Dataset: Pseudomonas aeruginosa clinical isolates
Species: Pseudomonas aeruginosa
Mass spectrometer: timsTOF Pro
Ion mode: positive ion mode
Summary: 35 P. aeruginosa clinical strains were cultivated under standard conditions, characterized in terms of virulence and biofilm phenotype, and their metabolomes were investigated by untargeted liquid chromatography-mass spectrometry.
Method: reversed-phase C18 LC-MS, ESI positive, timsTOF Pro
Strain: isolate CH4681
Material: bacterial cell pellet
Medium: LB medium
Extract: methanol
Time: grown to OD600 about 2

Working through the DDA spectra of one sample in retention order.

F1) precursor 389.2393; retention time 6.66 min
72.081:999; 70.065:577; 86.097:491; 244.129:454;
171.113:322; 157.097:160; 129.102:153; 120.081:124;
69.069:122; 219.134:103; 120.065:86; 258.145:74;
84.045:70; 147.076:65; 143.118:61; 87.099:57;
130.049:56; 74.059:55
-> C17H33N4O6+; most likely C17H32N4O6 as [M+H]+. No structure assigned.
Fragment ions: 69.069 C5H9+; 70.065 C4H8N+; 72.081 C4H10N+; 74.059 C3H8NO+; 84.045 C4H6NO+; 86.097 C5H12N+; 120.065 C4H10NO3+; 120.081 C8H10N+; 129.102 C6H13N2O+; 130.049 C5H8NO3+; 143.118 C7H15N2O+; 147.076 C5H11N2O3+; 157.097 C7H13N2O2+; 171.113 C8H15N2O2+; 219.134 C9H19N2O4+; 244.129 C10H18N3O4+; 258.145 C11H20N3O4+
Candidates for C17H32N4O6 [M+H]+, with the chance of each: CCC(C)C(N)C(=O)NCC(=O)NC(C(=O)NC(C(=O)O)C(C)O)C(C)C (in silico), p=12%; other, p=88%

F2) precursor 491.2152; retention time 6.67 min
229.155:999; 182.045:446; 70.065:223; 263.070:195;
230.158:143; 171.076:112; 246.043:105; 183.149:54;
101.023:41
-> Composition C20H35N4O8S+; not identified further.
Fragment ions: 70.065 C4H8N+; 101.023 C4H5O3+; 171.076 C7H11N2O3+; 182.045 C8H8NO4+; 183.149 C10H19N2O+; 229.155 C11H21N2O3+; 246.043 C9H12NO5S+

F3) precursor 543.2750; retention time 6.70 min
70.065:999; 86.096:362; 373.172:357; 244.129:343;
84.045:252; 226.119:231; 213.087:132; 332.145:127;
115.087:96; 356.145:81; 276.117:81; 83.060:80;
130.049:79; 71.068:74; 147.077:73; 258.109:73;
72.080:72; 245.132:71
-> C23H39N6O9+; most likely C23H38N6O9 as [M+H]+. No structure assigned.
Fragment ions: 70.065 C4H8N+; 72.080 C4H10N+; 83.060 C4H7N2+; 84.045 C4H6NO+; 86.096 C5H12N+; 115.087 C5H11N2O+; 130.049 C5H8NO3+; 147.077 C5H11N2O3+; 213.087 C9H13N2O4+; 226.119 C10H16N3O3+; 244.129 C10H18N3O4+; 332.145 C13H22N3O7+; 356.145 C15H22N3O7+; 373.172 C15H25N4O7+
Candidates for C23H38N6O9 [M+H]+, with the chance of each: CCC(C)C(NC(=O)CN)C(=O)N1CCCC1C(=O)NC(CCC(N)=O)C(=O)NC(CCC(=O)O)C(=O)O (in silico), p=10%; CC(C)CC(NC(=O)CN)C(=O)N1CCCC1C(=O)NC(CCC(N)=O)C(=O)NC(CCC(=O)O)C(=O)O (in silico), p=7%; other, p=83%

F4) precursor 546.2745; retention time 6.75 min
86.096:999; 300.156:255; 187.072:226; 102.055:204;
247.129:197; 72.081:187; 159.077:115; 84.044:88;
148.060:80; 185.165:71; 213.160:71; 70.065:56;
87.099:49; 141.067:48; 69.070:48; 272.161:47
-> C23H40N5O10+; most likely C23H39N5O10 as [M+H]+. No structure assigned.
Fragment ions: 69.070 C5H9+; 70.065 C4H8N+; 72.081 C4H10N+; 84.044 C4H6NO+; 86.096 C5H12N+; 102.055 C4H8NO2+; 141.067 C6H9N2O2+; 148.060 C5H10NO4+; 159.077 C6H11N2O3+; 185.165 C10H21N2O+; 187.072 C7H11N2O4+; 213.160 C11H21N2O2+; 247.129 C10H19N2O5+; 272.161 C12H22N3O4+; 300.156 C13H22N3O5+
Candidates for C23H39N5O10 [M+H]+, with the chance of each: CCC(C)C(NC(=O)C(CCC(=O)O)NC(=O)CN)C(=O)NC(C(=O)NC(CCC(=O)O)C(=O)O)C(C)C (in silico), p=13%; other, p=87%

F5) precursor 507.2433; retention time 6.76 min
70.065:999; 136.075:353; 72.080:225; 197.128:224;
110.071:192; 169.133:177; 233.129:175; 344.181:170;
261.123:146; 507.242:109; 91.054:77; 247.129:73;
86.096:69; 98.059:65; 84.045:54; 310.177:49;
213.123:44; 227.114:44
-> C24H35N4O8+; most likely C24H34N4O8 as [M+H]+. No structure assigned.
Fragment ions: 70.065 C4H8N+; 72.080 C4H10N+; 84.045 C4H6NO+; 86.096 C5H12N+; 91.054 C7H7+; 98.059 C5H8NO+; 110.071 C5H8N3+; 136.075 C8H10NO+; 169.133 C9H17N2O+; 197.128 C10H17N2O2+; 213.123 C10H17N2O3+; 227.114 C9H15N4O3+; 233.129 C13H17N2O2+; 247.129 C10H19N2O5+; 261.123 C14H17N2O3+; 310.177 C15H24N3O4+; 344.181 C15H26N3O6+; 507.242 precursor
Candidates for C24H34N4O8 [M+H]+, with the chance of each: CC(C)C(NC(=O)C1CCCN1C(=O)C(N)Cc1ccc(O)cc1)C(=O)NC(CCC(=O)O)C(=O)O (in silico), p=21%; other, p=79%

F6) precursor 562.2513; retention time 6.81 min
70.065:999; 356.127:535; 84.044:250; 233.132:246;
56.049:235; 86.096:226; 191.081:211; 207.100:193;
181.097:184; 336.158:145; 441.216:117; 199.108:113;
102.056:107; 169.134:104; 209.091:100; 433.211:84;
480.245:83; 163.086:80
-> C23H40N5O9S+; most likely C23H39N5O9S as [M+H]+. No structure assigned.
Fragment ions: 56.049 C3H6N+; 70.065 C4H8N+; 84.044 C4H6NO+; 86.096 C5H12N+; 102.056 C4H8NO2+; 163.086 C9H11N2O+; 169.134 C9H17N2O+; 181.097 C9H13N2O2+; 191.081 C10H11N2O2+; 199.108 C9H15N2O3+; 207.100 C10H13N3O2+•; 336.158 C13H26N3O5S+; 356.127 C15H22N3O5S+; 433.211 C18H33N4O6S+; 480.245 C22H34N5O7+ (loss of CH6O2S)

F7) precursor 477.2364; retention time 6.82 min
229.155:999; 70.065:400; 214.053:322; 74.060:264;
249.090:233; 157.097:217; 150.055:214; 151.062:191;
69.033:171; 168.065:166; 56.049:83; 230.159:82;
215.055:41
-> Composition C20H37N4O7S+; not identified further.
Fragment ions: 56.049 C3H6N+; 69.033 C4H5O+; 70.065 C4H8N+; 74.060 C3H8NO+; 150.055 C8H8NO2+; 157.097 C7H13N2O2+; 168.065 C8H10NO3+; 214.053 C9H12NO3S+; 229.155 C11H21N2O3+

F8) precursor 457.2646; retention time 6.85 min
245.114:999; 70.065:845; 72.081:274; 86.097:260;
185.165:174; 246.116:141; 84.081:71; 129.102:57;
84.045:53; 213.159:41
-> Composition C21H37N4O7+; not identified further.
Fragment ions: 70.065 C4H8N+; 72.081 C4H10N+; 84.045 C4H6NO+; 84.081 C5H10N+; 86.097 C5H12N+; 129.102 C6H13N2O+; 185.165 C10H21N2O+; 213.159 C11H21N2O2+; 245.114 C10H17N2O5+

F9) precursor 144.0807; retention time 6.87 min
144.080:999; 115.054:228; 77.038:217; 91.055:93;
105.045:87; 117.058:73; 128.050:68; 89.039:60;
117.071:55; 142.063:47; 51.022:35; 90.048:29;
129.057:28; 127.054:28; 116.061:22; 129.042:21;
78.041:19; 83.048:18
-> Composition C10H10N+; not identified further.
Fragment ions: 51.022 C4H3+ (loss of C6H7N); 77.038 C6H5+ (loss of C4H5N); 89.039 C7H5+ (loss of C3H5N); 91.055 C7H7+ (loss of C3H3N); 115.054 C9H7+ (loss of CH3N); 117.071 C9H9+ (loss of HCN); 127.054 C10H7+ (loss of NH3); 128.050 C9H6N+ (loss of CH4); 129.057 C9H7N+•; 144.080 precursor

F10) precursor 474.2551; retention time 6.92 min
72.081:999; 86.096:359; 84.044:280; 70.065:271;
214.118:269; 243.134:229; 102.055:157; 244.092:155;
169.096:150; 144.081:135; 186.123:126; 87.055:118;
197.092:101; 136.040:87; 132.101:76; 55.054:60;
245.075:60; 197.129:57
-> C20H36N5O8+; most likely C20H35N5O8 as [M+H]+. No structure assigned.
Fragment ions: 55.054 C4H7+; 70.065 C4H8N+; 72.081 C4H10N+; 84.044 C4H6NO+; 86.096 C5H12N+; 87.055 C3H7N2O+; 102.055 C4H8NO2+; 132.101 C6H14NO2+; 136.040 C7H6NO2+; 144.081 C10H10N+; 169.096 C8H13N2O2+; 186.123 C8H16N3O2+; 197.092 C9H13N2O3+; 197.129 C10H17N2O2+; 214.118 C9H16N3O3+; 243.134 C11H19N2O4+; 244.092 C9H14N3O5+

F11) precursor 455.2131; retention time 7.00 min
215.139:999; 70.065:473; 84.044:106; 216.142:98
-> Composition C20H31N4O8+; not identified further.
Fragment ions: 70.065 C4H8N+; 84.044 C4H6NO+; 215.139 C10H19N2O3+

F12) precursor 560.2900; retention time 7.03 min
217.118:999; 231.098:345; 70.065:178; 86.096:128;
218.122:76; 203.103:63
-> Composition C24H42N5O10+; not identified further.
Fragment ions: 70.065 C4H8N+; 86.096 C5H12N+; 203.103 C8H15N2O4+; 217.118 C9H17N2O4+; 231.098 C9H15N2O5+

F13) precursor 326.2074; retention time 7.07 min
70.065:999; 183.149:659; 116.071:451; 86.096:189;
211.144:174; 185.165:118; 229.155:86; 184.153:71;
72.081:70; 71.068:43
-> C16H28N3O4+; most likely C16H27N3O4 as [M+H]+. No structure assigned.
Fragment ions: 70.065 C4H8N+; 72.081 C4H10N+; 86.096 C5H12N+; 116.071 C5H10NO2+; 183.149 C10H19N2O+; 185.165 C10H21N2O+; 211.144 C11H19N2O2+; 229.155 C11H21N2O3+ (loss of C5H7NO)
Candidates for C16H27N3O4 [M+H]+, with the chance of each: Pro-Leu-Pro, CC(C)CC(NC(=O)C1CCCN1)C(=O)N1CCCC1C(=O)O, p=21%; Pro-Ile-Pro, CCC(C)C(NC(=O)C1CCCN1)C(=O)N1CCCC1C(=O)O, p=18%; other, p=61%

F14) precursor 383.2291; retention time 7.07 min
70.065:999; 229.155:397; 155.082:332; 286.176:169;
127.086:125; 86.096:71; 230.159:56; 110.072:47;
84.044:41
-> C18H31N4O5+; most likely C18H30N4O5 as [M+H]+. No structure assigned.
Fragment ions: 70.065 C4H8N+; 84.044 C4H6NO+; 86.096 C5H12N+; 110.072 C5H8N3+; 127.086 C6H11N2O+; 155.082 C7H11N2O2+; 229.155 C11H21N2O3+; 286.176 C13H24N3O4+ (loss of C5H7NO)
Candidates for C18H30N4O5 [M+H]+, with the chance of each: CCC(C)C(NC(=O)C1CCCN1C(=O)CNC(=O)C1CCCN1)C(=O)O (in silico), p=13%; CC(C)CC(NC(=O)C1CCCN1C(=O)CNC(=O)C1CCCN1)C(=O)O (in silico), p=5%; other, p=82%

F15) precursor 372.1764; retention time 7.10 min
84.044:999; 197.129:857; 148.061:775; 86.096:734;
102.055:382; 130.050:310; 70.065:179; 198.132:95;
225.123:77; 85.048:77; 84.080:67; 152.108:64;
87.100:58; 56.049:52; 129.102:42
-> C16H26N3O7+; most likely C16H25N3O7 as [M+H]+. No structure assigned.
Fragment ions: 56.049 C3H6N+; 70.065 C4H8N+; 84.044 C4H6NO+; 84.080 C5H10N+; 86.096 C5H12N+; 102.055 C4H8NO2+; 129.102 C6H13N2O+; 130.050 C5H8NO3+; 148.061 C5H10NO4+; 197.129 C10H17N2O2+; 225.123 C11H17N2O3+
Candidates, with the chance of each: CC(C)CC(NC(=O)C1CCC(=O)N1)C(=O)NC(CCC(=O)O)C(=O)O as [M+H]+ (in silico), p=15%; Glu-Leu-Glu, CC(C)CC(NC(=O)C(N)CCC(=O)O)C(=O)NC(CCC(=O)O)C(=O)O as [M+H-H2O]+, p=10%; other, p=75%

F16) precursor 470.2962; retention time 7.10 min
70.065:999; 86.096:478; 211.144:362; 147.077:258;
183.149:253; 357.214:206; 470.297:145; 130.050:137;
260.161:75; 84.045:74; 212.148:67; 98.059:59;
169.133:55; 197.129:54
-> C22H40N5O6+; most likely C22H39N5O6 as [M+H]+. No structure assigned.
Fragment ions: 70.065 C4H8N+; 84.045 C4H6NO+; 86.096 C5H12N+; 98.059 C5H8NO+; 130.050 C5H8NO3+; 147.077 C5H11N2O3+; 169.133 C9H17N2O+; 183.149 C10H19N2O+; 197.129 C10H17N2O2+; 211.144 C11H19N2O2+; 357.214 C16H29N4O5+; 470.297 precursor

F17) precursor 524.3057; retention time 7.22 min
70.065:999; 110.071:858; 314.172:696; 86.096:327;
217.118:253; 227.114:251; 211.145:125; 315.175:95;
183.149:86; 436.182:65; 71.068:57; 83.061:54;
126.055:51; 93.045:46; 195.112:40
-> C25H42N5O7+; most likely C25H41N5O7 as [M+H]+. No structure assigned. Likely class: Polypeptides.
Fragment ions: 70.065 C4H8N+; 83.061 C4H7N2+; 86.096 C5H12N+; 93.045 C5H5N2+; 110.071 C5H8N3+; 126.055 C6H8NO2+; 183.149 C10H19N2O+; 195.112 C10H15N2O2+; 211.145 C11H19N2O2+; 217.118 C9H17N2O4+; 227.114 C9H15N4O3+; 314.172 C14H24N3O5+
Candidates for C25H41N5O7 [M+H]+, with the chance of each: CCC(C)C(NC(=O)C1CCCN1)C(=O)N1CCCC1C(=O)N1CCCC1C(=O)NC(C(=O)O)C(C)O (in silico), p=13%; CCC(C)C(N)C(=O)N1CCCC1C(=O)N1CCCC1C(=O)N1CCCC1C(=O)NC(C(=O)O)C(C)O (in silico), p=3%; other, p=84%

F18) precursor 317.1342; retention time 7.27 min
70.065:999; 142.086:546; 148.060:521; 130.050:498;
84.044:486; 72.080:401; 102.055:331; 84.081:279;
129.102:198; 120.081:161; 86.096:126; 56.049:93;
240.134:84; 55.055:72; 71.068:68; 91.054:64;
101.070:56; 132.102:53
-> C13H21N2O7+; most likely C13H20N2O7 as [M+H]+. No structure assigned.
Fragment ions: 55.055 C4H7+; 56.049 C3H6N+; 70.065 C4H8N+; 72.080 C4H10N+; 84.044 C4H6NO+; 84.081 C5H10N+; 86.096 C5H12N+; 91.054 C7H7+; 101.070 C4H9N2O+; 102.055 C4H8NO2+; 120.081 C8H10N+; 129.102 C6H13N2O+; 130.050 C5H8NO3+; 132.102 C6H14NO2+; 142.086 C7H12NO2+; 148.060 C5H10NO4+

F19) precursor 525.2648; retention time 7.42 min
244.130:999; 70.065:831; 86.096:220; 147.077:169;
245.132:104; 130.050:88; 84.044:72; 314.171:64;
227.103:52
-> C23H37N6O8+; most likely C23H36N6O8 as [M+H]+. No structure assigned. Likely class: Polypeptides.
Fragment ions: 70.065 C4H8N+; 84.044 C4H6NO+; 86.096 C5H12N+; 130.050 C5H8NO3+; 147.077 C5H11N2O3+; 244.130 C10H18N3O4+; 314.171 C14H24N3O5+
Candidates for C23H36N6O8 [M+H]+, with the chance of each: CC(C)CC(NC(=O)CNC(=O)C1CCC(=O)N1)C(=O)N1CCCC1C(=O)NC(CCC(N)=O)C(=O)O (in silico), p=9%; CCC(C)C(NC(=O)CNC(=O)C1CCC(=O)N1)C(=O)N1CCCC1C(=O)NC(CCC(N)=O)C(=O)O (in silico), p=4%; other, p=87%

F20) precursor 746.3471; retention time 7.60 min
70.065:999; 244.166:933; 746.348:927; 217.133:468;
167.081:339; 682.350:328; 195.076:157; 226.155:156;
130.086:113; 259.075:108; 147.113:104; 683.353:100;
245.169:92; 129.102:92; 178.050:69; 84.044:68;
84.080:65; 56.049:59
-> Level 4: C39H45F2N7O6 | [M+H]+.
Fragment ions: 56.049 C3H6N+; 70.065 C4H8N+; 84.044 C4H6NO+; 84.080 C5H10N+; 129.102 C6H13N2O+; 130.086 C6H12NO2+; 147.113 C6H15N2O2+; 167.081 C8H11N2O2+; 195.076 C9H11N2O3+; 217.133 C13H17N2O+; 226.155 C11H20N3O2+; 244.166 C11H22N3O3+; 746.348 precursor
